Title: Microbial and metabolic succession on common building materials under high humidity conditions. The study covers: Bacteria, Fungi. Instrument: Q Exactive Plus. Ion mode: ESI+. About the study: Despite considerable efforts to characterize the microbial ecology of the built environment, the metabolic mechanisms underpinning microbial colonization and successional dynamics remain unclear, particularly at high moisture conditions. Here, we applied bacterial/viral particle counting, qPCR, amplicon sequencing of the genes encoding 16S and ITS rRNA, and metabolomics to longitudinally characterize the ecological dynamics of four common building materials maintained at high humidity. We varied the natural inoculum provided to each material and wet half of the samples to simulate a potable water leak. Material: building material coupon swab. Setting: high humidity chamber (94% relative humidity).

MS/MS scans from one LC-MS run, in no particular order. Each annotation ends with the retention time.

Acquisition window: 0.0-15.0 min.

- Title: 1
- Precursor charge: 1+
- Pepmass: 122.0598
77.0390 1.87 [C6H5+ (CH3NO lost)], 79.0545 2.20 [C6H7+ (HNCO lost)], 80.0500 4.37 [C5H6N+ (C2H2O lost)], 94.0654 28.10 [C6H8N+ (CO lost)], 95.0491 3.42 [C6H7O+ (HCN lost)]
95.0687 0.54, 122.0599 100.00 [C7H8NO+ (precursor)]
END
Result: Ion formula C7H8NO+; adduct and structure open. tR 1.6 min.

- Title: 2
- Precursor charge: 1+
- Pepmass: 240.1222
59.0498 11.46 [C3H7O+], 60.0814 98.83 [C3H10N+], 70.0656 13.17 [C4H8N+], 84.0808 10.08 [C5H10N+], 85.0285 10.19 [C4H5O2+]
86.0966 11.06 [C5H12N+], 104.1069 7.81 [C5H14NO+], 105.0335 17.97 [C7H5O+], 135.0436 33.96 [C8H7O2+], 136.0752 12.74 [C8H10NO+]
139.0385 65.97 [C7H7O3+], 156.0761 6.93, 163.0384 16.81 [C9H7O3+ (C3H11NO lost)], 163.0749 12.48 [C10H11O2+ (C2H7NO2 lost)], 181.0489 69.97 [C9H9O4+ (C3H9N lost)]
187.0595 18.42, 205.0703 18.99, 240.1222 100.00 [C12H18NO4+ (precursor)]
END
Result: Ion formula C12H18NO4+; adduct and structure open. Class: Carboxylic acids and derivatives. tR 1.6 min.
Structure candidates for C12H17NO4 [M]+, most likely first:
- 3-(3,4-dihydroxyphenyl)-2-(trimethylazaniumyl)propanoate, C[N+](C)(C)C(Cc1ccc(O)c(O)c1)C(=O)[O-], p=40%
- other, p=60%

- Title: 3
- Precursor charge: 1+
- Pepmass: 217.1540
69.0704 12.71 [C5H9+], 70.0657 8.25 [C4H8N+], 72.0813 51.86 [C4H10N+], 73.0846 2.32, 84.0811 2.60 [C5H10N+]
85.0288 9.20, 86.0968 100.00 [C5H12N+], 87.0999 3.38, 111.0440 3.33, 111.1168 5.16
116.0705 4.27 [C5H10NO2+], 118.0863 4.27 [C5H12NO2+ (C5H9NO lost)], 128.0704 4.78, 130.0861 4.39, 155.0699 6.97
172.0964 8.20, 173.0806 5.71, 217.1518 3.25
END
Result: Level 3: related to the [M+H]+ ion of H-Leu-Ile-OH, CCC(C)C(NC(=O)C(N)CC(C)C)C(=O)O, with -C2H4 (-28.0313 Da). (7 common, 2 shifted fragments) Likely C10H20N2O3, observed as [M+H]+. The scaffold is a hypothesis. tR 1.6 min.

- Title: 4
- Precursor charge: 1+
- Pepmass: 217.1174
69.0704 11.39 [C5H9+], 70.0656 100.00 [C4H8N+], 74.0604 8.45 [C3H8NO+], 84.0447 12.26 [C4H6NO+], 84.0809 12.54 [C5H10N+]
101.0711 9.45 [C4H9N2O+], 111.1166 6.83 [C8H15+], 116.0705 28.78 [C5H10NO2+], 129.1019 11.40 [C6H13N2O+ (C3H4O3 lost)], 130.0494 15.26 [C5H8NO3+ (C4H9NO lost)]
147.0759 18.69 [C5H11N2O3+ (C4H6O lost)], 155.0699 7.36 [C8H11O3+ (CH6N2O lost)], 158.0920 5.57, 173.0801 6.45 [C8H13O4+ (CH4N2 lost)], 175.1184 10.80
199.1066 6.19 [C9H15N2O3+ (H2O lost)], 200.1030 6.09, 217.1203 14.56 [C9H17N2O4+ (precursor)]
END
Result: Ion formula C9H17N2O4+; adduct and structure open. Class: Carboxylic acids and derivatives. tR 1.4 min.

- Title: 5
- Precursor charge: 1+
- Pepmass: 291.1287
70.0656 100.00 [C4H8N+], 72.0813 19.71 [C4H10N+], 88.0396 25.71 [C3H6NO2+], 115.0866 42.70 [C5H11N2O+], 116.0705 84.42 [C5H10NO2+]
122.9244 29.47, 133.0969 23.88 [C5H13N2O2+], 158.0554 22.24 [C5H8N3O3+], 158.0919 32.32 [C6H12N3O2+], 159.0760 34.59 [C6H11N2O3+]
173.0919 11.84 [C7H13N2O3+], 173.1279 12.20 [C8H17N2O2+], 175.1189 20.35 [C6H15N4O2+], 176.0662 44.41 [C5H10N3O4+], 228.0976 18.64 [C9H14N3O4+ (CH5NO2 lost)]
246.1079 24.73 [C9H16N3O5+ (CH3NO lost)], 273.1181 17.20 [C10H17N4O5+ (H2O lost)], 291.1288 86.91 [C10H19N4O6+ (precursor)]
END
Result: Argininosuccinic acid, N=C(NCCCC(N)C(=O)O)NC(CC(=O)O)C(=O)O; C10H18N4O6, [M+H]+. No standard was run. Class: Carboxylic acids and derivatives. tR 1.4 min.
Structure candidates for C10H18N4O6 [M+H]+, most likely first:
- Argininosuccinic acid, N=C(NCCCC(N)C(=O)O)NC(CC(=O)O)C(=O)O, p=95%
- other, p=5%

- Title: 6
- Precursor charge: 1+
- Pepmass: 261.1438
67.0548 20.02 [C5H7+], 85.0287 26.00 [C4H5O2+], 85.0652 16.72 [C5H9O+], 86.0967 100.00 [C5H12N+], 95.0492 10.88 [C6H7O+]
104.1070 53.08 [C5H14NO+], 105.1103 13.20, 106.1114 11.02, 113.0597 49.05 [C6H9O2+], 114.0549 13.07 [C5H8NO2+]
118.0861 17.59 [C5H12NO2+], 130.0496 22.72 [C5H8NO3+], 131.0812 16.27 [C5H11N2O2+], 142.0859 20.72 [C7H12NO2+], 144.1015 48.22 [C7H14NO2+]
147.0760 22.64 [C5H11N2O3+], 148.0601 16.70 [C5H10NO4+], 154.0315 12.90
END
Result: Ion formula C11H21N2O5+; adduct and structure open. Class: Carboxylic acids and derivatives. tR 1.6 min.

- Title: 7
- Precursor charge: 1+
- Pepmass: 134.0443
58.0658 12.55, 60.0449 4.10, 69.0338 1.11, 70.0291 9.62 [C3H4NO+ (CH2O2 + H2O lost)], 70.0657 7.12
73.0653 10.16, 74.0241 100.00 [C2H4NO2+ (C2H4O2 lost)], 74.0604 1.06, 75.0274 1.37, 87.0554 1.42
88.0396 65.92 [C3H6NO2+ (CH2O2 lost)], 88.0760 12.35, 98.0601 2.43, 99.0444 1.20, 116.0336 7.32 [C4H6NO3+ (H2O lost)]
116.0704 4.15, 134.0445 6.89 [C4H8NO4+ (precursor)]
END
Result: Aspartic acid, C4H7NO4, [M+H]+, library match (level 2). SMILES OC(=O)C(N)CC(=O)O. Compound class: Organic acids and derivatives > Carboxylic acids and derivatives. tR 1.4 min.

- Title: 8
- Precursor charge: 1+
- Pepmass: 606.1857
60.0450 43.02 [C2H6NO+], 61.0290 4.58 [C2H5O2+], 69.0339 12.88 [C4H5O+], 85.0287 93.02 [C4H5O2+], 86.0966 4.72 [C5H12N+]
88.0395 12.90 [C3H6NO2+], 91.0394 5.22 [C3H7O3+], 97.0287 17.64 [C5H5O2+], 104.1069 4.68 [C5H14NO+], 106.0499 100.00 [C3H8NO3+]
127.0388 45.56 [C6H7O3+], 130.0497 4.70 [C5H8NO3+], 141.0177 31.47 [C6H5O4+], 145.0491 50.10 [C6H9O4+], 148.0601 9.05 [C5H10NO4+]
163.0594 29.47 [C6H11O5+], 173.0443 13.40 [C7H9O5+], 232.0817 9.68 [C9H14NO6+]
END
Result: Ion formula C21H36NO19+; adduct and structure open. tR 1.8 min.

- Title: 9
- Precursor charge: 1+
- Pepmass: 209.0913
70.0656 9.08 [C4H8N+], 72.0813 5.05 [C4H10N+], 84.0448 9.27 [C4H6NO+], 84.0812 7.60 [C5H10N+], 86.0968 13.33
114.1023 3.47, 116.0705 4.53 [C5H10NO2+ (C5H3NO lost)], 122.0600 6.63 [C7H8NO+ (C3H5NO2 lost)], 129.1021 4.51, 130.0859 4.87
138.0544 5.49 [C7H8NO2+ (C3H5NO lost)], 150.0545 100.00 [C8H8NO2+ (C2H5NO lost)], 150.0909 8.57 [C9H12NO+ (CHNO2 lost)], 151.0584 4.87, 167.0811 5.43 [C8H11N2O2+ (C2H2O lost)]
175.1186 7.36, 190.1070 3.55, 209.0915 43.51 [C10H13N2O3+ (precursor)]
END
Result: Ion C10H13N2O3+, likely [M+H]+ of C10H12N2O3; structure open. tR 1.4 min.

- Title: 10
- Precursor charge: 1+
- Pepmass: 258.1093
60.0814 1.80 [C3H10N+], 70.0656 8.89, 86.0967 6.02 [C5H12N+], 104.1070 100.00 [C5H14NO+], 105.1103 3.06
112.0505 4.97, 116.0705 3.09, 124.9996 6.75 [C2H6O4P+], 128.0703 1.13, 129.1019 1.37
141.1019 4.13, 155.0674 3.20, 169.0972 1.03, 171.0622 10.07, 184.0728 7.12 [C5H15NO4P+ (C3H6O2 lost)]
187.1071 11.66, 240.0879 1.39, 258.1099 9.71 [C8H21NO6P+ (precursor)]
END
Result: Level 3: C8H21NO6P | [M]+ | Glycero-3-phosphocholine or isomer | C[N+](C)(C)CCOP(=O)(O)OCC(O)CO. (Lipids and lipid-like molecules > Glycerophospholipids). tR 1.4 min.

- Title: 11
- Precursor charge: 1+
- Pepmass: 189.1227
60.0563 4.33, 60.0814 30.32 [C3H10N+], 70.0656 55.22 [C4H8N+], 72.0813 71.24 [C4H10N+], 74.0718 5.83
84.0811 64.16 [C5H10N+], 84.9599 4.28, 100.0506 23.34, 100.0759 10.55 [C5H10NO+ (C3H7NO2 lost)], 112.0756 80.42 [C6H10NO+ (C2H7NO2 lost)]
116.0704 7.03 [C5H10NO2+ (C3H7NO lost)], 128.0818 4.60, 129.1021 7.46 [C6H13N2O+ (C2H4O2 lost)], 130.0860 100.00 [C6H12NO2+ (C2H5NO lost)], 144.1127 27.44
172.0961 14.79 [C8H14NO3+ (NH3 lost)], 172.1081 6.82, 189.1226 27.10 [C8H17N2O3+ (precursor)]
END
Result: Ion C8H17N2O3+, likely [M+H]+ of C8H16N2O3; structure open. tR 1.3 min.
Structure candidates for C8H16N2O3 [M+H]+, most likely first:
- N-alpha-acetyllysine, CC(=O)NC(CCCCN)C(=O)O, p=17%
- CC(=O)NCCCC(N)CC(=O)O, p=5%
- other, p=78%

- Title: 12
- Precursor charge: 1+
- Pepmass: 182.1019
60.0450 17.08 [C2H6NO+], 69.0340 12.56 [C4H5O+], 72.9376 4.25, 84.0811 5.31 [C5H10N+ (CH6O5 lost)], 85.0287 4.29 [C4H5O2+ (C2H11NO3 lost)]
96.9720 11.58, 99.9353 5.09, 112.9667 33.76, 113.9636 42.14, 117.9455 10.00
128.0703 4.68 [C6H10NO2+ (3 H2O lost)], 140.9612 21.51, 141.9581 13.73, 146.0807 32.28 [C6H12NO3+ (2 H2O lost)], 163.9396 5.12
164.0913 100.00 [C6H14NO4+ (H2O lost)], 165.0947 4.76, 182.1018 94.73 [C6H16NO5+ (precursor)]
END
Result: Ion C6H16NO5+, likely [M+H]+ of C6H15NO5; structure open. tR 1.2 min.
Structure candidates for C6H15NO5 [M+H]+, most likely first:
- Glucamine, NCC(O)C(O)C(O)C(O)CO, p=34%
- 2-amino-2-deoxy-mannitol, NC(CO)C(O)C(O)C(O)CO, p=18%
- other, p=48%

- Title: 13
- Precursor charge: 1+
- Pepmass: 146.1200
60.0814 12.42 [C3H10N+ (C4H6O2 lost)], 68.9826 2.29, 70.0657 3.26, 72.0813 2.87, 82.0141 5.25
84.0812 100.00 [C5H10N+ (C2H6O2 lost)], 86.9930 2.80, 87.0444 24.93 [C4H7O2+ (C3H9N lost)], 100.0244 3.00, 110.0088 13.67
128.0190 15.71, 129.0205 1.82, 129.1021 1.88, 130.0860 53.12 [C6H12NO2+ (CH4 lost)], 146.1172 41.94 [C7H16NO2+ (precursor)]
END
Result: Ion formula C7H16NO2+; adduct and structure open. tR 1.3 min.

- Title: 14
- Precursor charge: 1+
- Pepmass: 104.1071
58.0658 12.89 [C3H8N+ (C2H6O lost)], 60.0814 14.56 [C3H10N+ (C2H4O lost)], 61.0112 0.56, 87.0444 0.90, 104.1070 100.00 [C5H14NO+ (precursor)]
END
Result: Ion formula C5H14NO+; adduct and structure open. Class: Organonitrogen compounds. May be an in-source fragment. tR 1.7 min.

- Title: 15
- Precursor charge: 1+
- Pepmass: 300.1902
69.0341 18.86 [C4H5O+], 70.0657 38.67 [C4H8N+], 72.0812 33.98 [C4H10N+], 85.0289 9.43 [C4H5O2+], 86.0968 12.61 [C5H12N+]
87.0444 6.91 [C4H7O2+], 104.1072 25.76 [C5H14NO+], 116.0703 15.69 [C5H10NO2+], 118.0862 100.00 [C5H12NO2+], 141.1020 10.83 [C7H13N2O+]
157.1337 8.68 [C8H17N2O+], 184.0632 28.49, 187.1071 23.33 [C8H15N2O3+], 202.0596 20.57, 210.0457 17.86
229.1540 28.32 [C11H21N2O3+ (C3H5NO lost)], 237.0047 17.88, 255.0153 34.45
END
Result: Ion C14H26N3O4+, likely [M+H]+ of C14H25N3O4; structure open. tR 1.8 min.

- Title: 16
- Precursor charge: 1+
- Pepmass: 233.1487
60.0814 10.52 [C3H10N+], 72.0813 9.31 [C4H10N+], 73.0845 2.68, 74.0605 36.06 [C3H8NO+], 85.0287 100.00 [C4H5O2+]
86.0320 7.73, 86.0968 14.37 [C5H12N+], 87.1000 2.27, 104.0705 3.30, 105.0335 42.26 [C7H5O+]
119.0490 4.86 [C8H7O+], 127.1227 2.59, 129.0281 2.25, 132.1015 10.62 [C6H14NO2+], 144.1016 2.95
173.0805 11.31 [C8H13O4+ (C2H8N2 lost)], 176.1066 5.37, 187.1435 8.84 [C9H19N2O2+ (CH2O2 lost)]
END
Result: Ion C10H21N2O4+, likely [M+H]+ of C10H20N2O4; structure open. Class: Carboxylic acids and derivatives. tR 1.6 min.

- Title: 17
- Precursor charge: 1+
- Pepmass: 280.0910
57.0706 3.02, 70.0657 2.34, 72.0814 1.67, 84.0811 1.41, 86.0968 10.99 [C5H12N+]
104.1071 47.73 [C5H14NO+ choline], 105.1103 1.43, 129.1021 1.47, 130.0496 2.05, 133.0609 1.43
149.0229 33.72, 150.0263 4.08, 162.1119 8.11 [C7H16NO3+], 174.9684 2.08, 221.0179 100.00 [C5H11NaO6P+ (C3H9N lost)]
222.0214 4.06, 234.1232 2.02, 280.0912 13.94 [C8H20NNaO6P+ (precursor)]
END
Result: Glycero-3-phosphocholine, C[N+](C)(C)CCOP(=O)([O-])OCC(O)CO; C8H20NO6P, [M+Na]+. No standard was run. Class: Glycerophospholipids. tR 1.4 min.
Structure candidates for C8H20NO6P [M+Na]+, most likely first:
- Glycero-3-phosphocholine, C[N+](C)(C)CCOP(=O)([O-])OCC(O)CO, p=94%
- other, p=6%

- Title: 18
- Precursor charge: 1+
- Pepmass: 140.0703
57.0341 2.53, 67.0185 1.60, 67.0547 1.48, 74.0969 1.28, 77.0388 1.59
79.0546 3.39, 80.0498 1.15, 84.0447 9.94 [C4H6NO+ (C3H4O lost)], 93.0575 1.05, 94.0653 47.63 [C6H8N+ (CH2O2 lost)]
95.0493 3.71, 95.0686 1.95, 112.0757 1.08, 122.0598 100.00 [C7H8NO+ (H2O lost)], 123.0632 5.55
140.0699 13.53 [C7H10NO2+ (precursor)]
END
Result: Ion formula C7H10NO2+; adduct and structure open. tR 1.8 min.

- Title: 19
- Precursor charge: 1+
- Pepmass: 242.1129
69.0340 3.47 [C4H5O+], 70.0658 12.14 [C4H8N+], 81.0337 3.31 [C5H5O+], 84.0446 2.73 [C4H6NO+], 84.0809 5.68 [C5H10N+]
85.0287 3.89 [C4H5O2+], 86.0969 3.87 [C5H12N+], 90.0551 7.72 [C3H8NO2+], 104.1071 3.47, 110.0713 3.66 [C5H8N3+]
111.0442 2.66 [C6H7O2+], 112.0511 5.55 [C4H6N3O+], 113.0596 3.48 [C6H9O2+], 156.0769 2.92 [C6H10N3O2+ (C4H6O2 lost)], 196.1089 3.02
212.1023 34.16 [C9H14N3O3+ (CH2O lost)], 224.1017 7.42, 242.1138 100.00 [C10H16N3O4+ (precursor)]
END
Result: Ion formula C10H16N3O4+; adduct and structure open. tR 1.6 min.

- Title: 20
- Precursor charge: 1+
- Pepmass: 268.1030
98.9843 3.34, 110.0714 1.70, 120.0807 2.49, 136.0614 100.00 [C5H6N5+ protonated adenine], 137.0455 36.43 [C5H5N4O+]
144.0651 4.44 [C6H10NO3+], 152.0562 12.16 [C5H6N5O+], 250.8796 3.48, 268.1017 3.59 [C10H14N5O4+ (precursor)]
END
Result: Adenosine, Nc1ncnc2c1ncn2C1OC(CO)C(O)C1O; C10H13N5O4, [M+H]+. No standard was run. Class: Purine nucleosides. tR 2.0 min.
Structure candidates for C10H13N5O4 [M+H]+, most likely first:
- Adenosine, Nc1ncnc2c1ncn2C1OC(CO)C(O)C1O, p=91%
- other, p=9%

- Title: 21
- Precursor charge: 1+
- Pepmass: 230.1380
60.0814 30.25 [C3H10N+], 69.0340 3.84, 70.0656 8.92 [C4H8N+], 84.0811 1.39, 85.0287 100.00 [C4H5O2+]
86.0063 1.33, 86.0320 2.73, 86.0969 1.38, 116.0707 1.93, 118.0862 4.68 [C5H12NO2+]
127.0322 77.59, 128.0359 2.50, 144.1015 2.68, 171.0646 19.69 [C8H11O4+ (C3H9N lost)], 186.1054 46.22
187.1093 2.68, 212.1024 1.74, 230.1378 34.25 [C11H20NO4+ (precursor)]
END
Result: [M+H]+ of CAR 4:1, C11H19NO4 (rule-based lipid annotation). tR 1.5 min.

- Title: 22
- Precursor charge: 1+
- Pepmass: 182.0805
60.0450 5.68 [C2H6NO+], 69.0340 4.60 [C4H5O+], 84.0813 2.15, 85.0287 1.95, 87.0443 83.79 [C4H7O2+ (C5H5NO lost)]
88.0476 2.18, 95.0604 3.04, 96.0446 100.00 [C5H6NO+ (C4H6O2 lost)], 97.0478 2.90, 110.0599 1.84
113.9636 5.08, 117.0543 1.37, 140.9611 1.39, 141.9579 1.77, 146.0807 9.68
164.0913 30.62, 166.0810 1.84, 182.0802 67.68 [C9H12NO3+ (precursor)]
END
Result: Ion formula C9H12NO3+; adduct and structure open. tR 1.3 min.

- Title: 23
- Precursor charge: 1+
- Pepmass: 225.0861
56.0502 10.75 [C3H6N+], 74.0241 5.22 [C2H4NO2+], 74.0605 15.39 [C3H8NO+], 84.0811 33.94 [C5H10N+], 85.0651 4.43 [C5H9O+]
90.0552 6.44 [C3H8NO2+], 96.0446 16.08 [C5H6NO+], 102.0550 100.00 [C4H8NO2+], 112.0504 8.73, 124.0391 46.02 [C6H6NO2+]
130.0860 23.16, 134.0265 5.80, 135.0304 5.66, 136.0222 10.50, 149.0227 5.91 [C8H5O3+ (C2H8N2O lost)]
150.0264 9.80, 180.1009 4.89, 225.0864 25.85 [C10H13N2O4+ (precursor)]
END
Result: Ion formula C10H13N2O4+; adduct and structure open. Class: Carboxylic acids and derivatives. tR 1.4 min.

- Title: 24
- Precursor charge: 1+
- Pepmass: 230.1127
70.0656 100.00 [C4H8N+], 72.0813 13.99 [C4H10N+], 84.0448 7.14 [C4H6NO+], 84.0559 9.61 [C3H6N3+], 84.0811 12.61 [C5H10N+]
86.0968 10.82 [C5H12N+], 114.0661 13.39 [C4H8N3O+], 116.0705 15.26 [C5H10NO2+], 129.1021 13.57 [C6H13N2O+], 130.0860 6.65 [C6H12NO2+]
147.1125 6.85 [C6H15N2O2+ (C3HNO2 lost)], 166.0978 7.65 [C8H12N3O+ (CH2O2 + H2O lost)], 184.1076 8.58 [C8H14N3O2+ (CH2O2 lost)], 189.0974 16.75, 200.1026 9.21 [C8H14N3O3+ (CH2O lost)]
212.1030 11.96 [C9H14N3O3+ (H2O lost)], 213.0868 6.99 [C9H13N2O4+ (NH3 lost)], 230.1134 51.32 [C9H16N3O4+ (precursor)]
END
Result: Ion C9H16N3O4+, likely [M+H]+ of C9H15N3O4; structure open. tR 1.4 min.
Structure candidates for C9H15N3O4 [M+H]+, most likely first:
- prolylasparagine, NC(=O)CC(NC(=O)C1CCCN1)C(=O)O, p=16%
- asparagylproline, NC(=O)CC(N)C(=O)N1CCCC1C(=O)O, p=4%
- other, p=80%

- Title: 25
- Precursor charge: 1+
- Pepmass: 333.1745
70.0657 28.17 [C4H8N+], 72.0813 73.88 [C4H10N+], 84.0447 26.88 [C4H6NO+], 84.0810 21.42 [C5H10N+], 86.0968 50.20 [C5H12N+]
87.0557 19.12 [C3H7N2O+], 118.0862 29.30 [C5H12NO2+], 129.1021 30.22 [C6H13N2O+], 130.0496 40.72 [C5H8NO3+], 133.0605 43.70 [C4H9N2O3+]
147.0761 34.01 [C5H11N2O3+], 147.1127 13.93 [C6H15N2O2+], 148.0600 22.28 [C5H10NO4+], 159.1124 79.74 [C7H15N2O2+], 173.1281 100.00 [C8H17N2O2+]
183.1131 15.88 [C9H15N2O2+], 220.0930 18.52 [C7H14N3O5+], 235.0923 14.76 [C8H15N2O6+ (C5H10N2 lost)]
END
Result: Ion C13H25N4O6+, likely [M+H]+ of C13H24N4O6; structure open. tR 1.4 min.

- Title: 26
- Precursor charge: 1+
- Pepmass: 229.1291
70.0657 100.00 [C4H8N+], 72.0812 24.40, 84.0448 3.15, 84.0812 14.89, 86.0968 19.31
112.0505 28.39, 114.0662 47.95 [C4H8N3O+], 116.0706 57.81 [C5H10NO2+], 129.1016 15.17, 130.0860 6.95
139.0863 3.90, 147.1125 3.32, 156.0767 3.59, 166.0971 31.35 [C8H12N3O+ (CH5NO2 lost)], 184.1080 9.98 [C8H14N3O2+ (CH3NO lost)]
211.1191 3.56 [C9H15N4O2+ (H2O lost)], 212.1028 10.25 [C9H14N3O3+ (NH3 lost)], 229.1295 35.52 [C9H17N4O3+ (precursor)]
END
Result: Level 3: C9H16N4O3 | [M+H]+ | N(delta)-(5-Methyl-4-oxo-2-imidazolin-2-yl)ornithine or isomer | CC1N=C(NCCCC(N)C(=O)O)NC1=O The spectrum does not separate it from Cc1[nH]c(NCCCC(N)C(=O)O)nc1O. tR 1.3 min.

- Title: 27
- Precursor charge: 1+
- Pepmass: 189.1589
60.0561 4.10, 60.0814 29.22 [C3H10N+], 70.0656 43.02 [C4H8N+], 72.0813 35.21 [C4H10N+], 74.0718 6.21
84.0811 65.53 [C5H10N+], 98.0713 3.78, 100.0506 16.78, 100.0758 9.11 [C5H10NO+ (C4H11NO lost)], 112.0757 59.67 [C6H10NO+ (C3H11NO lost)]
116.0705 6.32 [C5H10NO2+ (C4H11N lost)], 129.1018 5.48 [C6H13N2O+ (C3H8O lost)], 130.0859 100.00 [C6H12NO2+ (C3H9N lost)], 131.0895 3.81, 144.1127 25.42
172.0950 10.77, 172.1087 7.09, 189.1595 57.96 [C9H21N2O2+ (precursor)]
END
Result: Ion formula C9H21N2O2+; adduct and structure open. tR 1.3 min.
Structure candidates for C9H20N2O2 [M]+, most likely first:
- Nepsilon,nepsilon,nepsilon-trimethyllysine, C[N+](C)(C)CCCCC(N)C(=O)[O-], p=10%
- other, p=90%

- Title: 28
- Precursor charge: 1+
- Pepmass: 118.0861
55.0549 8.03 [C4H7+ (CH5NO2 lost)], 56.0502 10.93 [C3H6N+ (C2H6O2 lost)], 58.0658 37.36 [C3H8N+ (C2H4O2 lost)], 59.0498 25.76 [C3H7O+ (C2H5NO lost)], 60.0814 23.22 [C3H10N+ (C2H2O2 lost)]
69.0341 6.33 [C4H5O+ (CH7NO lost)], 72.0812 7.99 [C4H10N+ (CH2O2 lost)], 82.0141 43.21, 82.0654 6.99 [C5H8N+ (2 H2O lost)], 83.0149 3.62
83.0495 11.55 [C5H7O+ (H2O + NH3 lost)], 87.0443 56.92 [C4H7O2+ (CH5N lost)], 100.0245 59.40, 100.0758 54.92 [C5H10NO+ (H2O lost)], 100.1121 11.34
101.0250 5.78, 101.0598 100.00 [C5H9O2+ (NH3 lost)], 118.0862 37.15 [C5H12NO2+ (precursor)]
END
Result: Ion formula C5H12NO2+; adduct and structure open. tR 1.3 min.
